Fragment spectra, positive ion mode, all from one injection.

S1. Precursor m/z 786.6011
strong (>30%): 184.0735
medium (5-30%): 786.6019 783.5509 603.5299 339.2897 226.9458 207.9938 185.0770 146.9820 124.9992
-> Composition C44H85NO8P+; not identified further. Likely class: Glycerophospholipids. RT = 975 s.
Assigned peaks: 786.6019 C44H85NO8P+ precursor; 339.2897 C21H39O3+; 184.0735 C5H15NO4P+; 124.9992 C2H6O4P+

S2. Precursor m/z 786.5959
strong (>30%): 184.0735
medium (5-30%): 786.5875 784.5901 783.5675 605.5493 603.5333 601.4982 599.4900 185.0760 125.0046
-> Composition C44H85NO8P+; not identified further. Likely class: Glycerophospholipids. RT = 837 s.
Assigned peaks: 601.4982 C35H70O5P+; 184.0735 C5H15NO4P+

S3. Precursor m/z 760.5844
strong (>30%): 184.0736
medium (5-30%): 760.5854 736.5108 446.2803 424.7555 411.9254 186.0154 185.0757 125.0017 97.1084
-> [M+H]+ of PC 34:1, C42H82NO8P (rule-based lipid annotation). RT = 864 s.
Assigned peaks: 760.5854 C42H83NO8P+ precursor; 186.0154 C3H9NO6P+; 184.0736 C5H15NO4P+

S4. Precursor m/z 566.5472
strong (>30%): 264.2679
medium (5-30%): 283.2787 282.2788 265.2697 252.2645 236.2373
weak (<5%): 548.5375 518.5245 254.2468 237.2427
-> Cer 18:1;O2/18:0, C36H71NO3, [M+H]+; ceramide by its class-specific fragments. RT = 845 s.
Assigned peaks: 548.5375 C36H70NO2+ (loss of H2O); 282.2788 C18H36NO+; 264.2679 C18H34N+; 254.2468 C16H32NO+; 236.2373 C16H30N+

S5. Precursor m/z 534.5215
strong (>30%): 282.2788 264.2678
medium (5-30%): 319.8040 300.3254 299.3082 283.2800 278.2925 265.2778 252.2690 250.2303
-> Head-group and chain ions give ceramide: Cer 18:1;O2/17:0, C35H69NO3, [M+H-H2O]+. RT = 835 s.
Assigned peaks: 300.3254 C19H42NO+; 282.2788 C18H36NO+; 264.2678 C18H34N+; 252.2690 C17H34N+

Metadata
Organism: Homo sapiens
MS platform: maXis
Study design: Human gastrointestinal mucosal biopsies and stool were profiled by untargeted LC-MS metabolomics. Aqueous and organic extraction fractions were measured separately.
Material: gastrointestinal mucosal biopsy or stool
Method: aqueous extract, maXis
Data set: Human dataset
Repository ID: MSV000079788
